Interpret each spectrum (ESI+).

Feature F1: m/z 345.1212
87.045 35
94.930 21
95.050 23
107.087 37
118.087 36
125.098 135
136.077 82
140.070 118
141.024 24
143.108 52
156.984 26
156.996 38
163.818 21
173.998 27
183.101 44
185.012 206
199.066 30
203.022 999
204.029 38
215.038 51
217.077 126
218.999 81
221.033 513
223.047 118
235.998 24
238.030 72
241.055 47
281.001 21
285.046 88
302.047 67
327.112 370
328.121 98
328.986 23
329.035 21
Ion C14H14FN8O2+; neutral C14H13FN8O2, RDBE 12; structure open. It comes off at 1.0 min.
Peak formulas, by exact mass: m/z 327.112 C14H12FN8O+; m/z 140.070 C7H10NO2+

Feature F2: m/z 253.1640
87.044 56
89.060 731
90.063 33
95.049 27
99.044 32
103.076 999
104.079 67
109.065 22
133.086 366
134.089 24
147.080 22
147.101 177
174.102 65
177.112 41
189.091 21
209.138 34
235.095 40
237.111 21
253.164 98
The ion is C11H25O6+. Class: Organooxygen compounds. Estimated probability 1.00. It comes off at 1.8 min.
Peak formulas, by exact mass: m/z 253.164 C11H25O6+ (precursor); m/z 177.112 C8H17O4+; m/z 147.101 C7H15O3+; m/z 103.076 C5H11O2+; m/z 89.060 C4H9O2+; m/z 87.044 C4H7O2+

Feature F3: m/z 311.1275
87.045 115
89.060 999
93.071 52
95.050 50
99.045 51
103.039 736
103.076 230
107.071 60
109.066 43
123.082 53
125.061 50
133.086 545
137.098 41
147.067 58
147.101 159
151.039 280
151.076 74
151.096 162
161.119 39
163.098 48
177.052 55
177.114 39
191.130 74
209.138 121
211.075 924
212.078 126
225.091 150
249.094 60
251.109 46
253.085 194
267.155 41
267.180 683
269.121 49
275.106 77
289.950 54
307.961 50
Precursor ion composition C19H19O4+; no structure assigned. It comes off at 2.0 min.
Peak formulas, by exact mass: m/z 275.106 C19H15O2+; m/z 253.085 C16H13O3+; m/z 225.091 C15H13O2+; m/z 211.075 C14H11O2+; m/z 151.076 C9H11O2+; m/z 151.039 C8H7O3+; m/z 103.076 C5H11O2+; m/z 103.039 C4H7O3+; m/z 87.045 C4H7O2+

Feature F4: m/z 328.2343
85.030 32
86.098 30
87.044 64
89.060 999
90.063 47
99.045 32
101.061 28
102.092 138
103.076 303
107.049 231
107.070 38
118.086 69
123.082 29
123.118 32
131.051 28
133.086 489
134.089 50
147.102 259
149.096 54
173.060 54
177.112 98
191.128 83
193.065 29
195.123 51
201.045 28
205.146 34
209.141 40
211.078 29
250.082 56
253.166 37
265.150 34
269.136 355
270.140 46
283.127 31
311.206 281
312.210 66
Ion C14H34NO7+, likely [M+NH4]+ of C14H30O7; structure open. Class: Organooxygen compounds. Estimated probability 0.94. It comes off at 2.2 min.
Chance of each structure for C14H30O7 [M+NH4]+: OCCCOCCOCCOCCOCCOCCCO: 0.10; OCCCOCCCOCCOCCOCCOCCO (in silico): 0.05; CC(O)COC(C)COCCOCCOCCOCCO (in silico): 0.04; none of these: 0.81
Peak formulas, by exact mass: m/z 311.206 C14H31O7+; m/z 195.123 C8H19O5+; m/z 177.112 C8H17O4+; m/z 149.096 C10H13O+; m/z 147.102 C7H15O3+; m/z 107.049 C7H7O+; m/z 103.076 C5H11O2+; m/z 89.060 C4H9O2+; m/z 87.044 C4H7O2+

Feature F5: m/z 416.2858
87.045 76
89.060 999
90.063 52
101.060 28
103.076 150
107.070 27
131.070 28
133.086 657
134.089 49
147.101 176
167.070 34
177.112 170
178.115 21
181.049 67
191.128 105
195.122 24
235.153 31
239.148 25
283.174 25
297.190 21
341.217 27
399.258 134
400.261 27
Ion C18H42NO9+, likely [M+NH4]+ of C18H38O9; structure open. Class: Organooxygen compounds. Estimated probability 0.98. It comes off at 2.4 min.
Chance of each structure for C18H38O9 [M+NH4]+: CC(O)COC(C)COCCOCCOCCOCCOCCOCCO (in silico): 0.13; COCCOCCOCCOCCOCCOCCOCCOCCCO: 0.05; COCCOCCOCCOCCOCCOCCOCCOCCOC: 0.05; CC(CO)OCC(C)OCCOCCOCCOCCOCCOCCO (in silico): 0.03; none of these: 0.74
Peak formulas, by exact mass: m/z 399.258 C18H39O9+; m/z 191.128 C9H19O4+; m/z 181.049 C9H9O4+; m/z 177.112 C8H17O4+; m/z 147.101 C7H15O3+; m/z 103.076 C5H11O2+; m/z 89.060 C4H9O2+; m/z 87.045 C4H7O2+

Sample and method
Listed for the study as a whole: Homo sapiens, environmental samples
MS platform: Orbitrap (Q-Exactive)
Study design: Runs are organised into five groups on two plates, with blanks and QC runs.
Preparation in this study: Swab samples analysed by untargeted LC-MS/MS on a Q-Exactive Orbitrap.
Material: swab
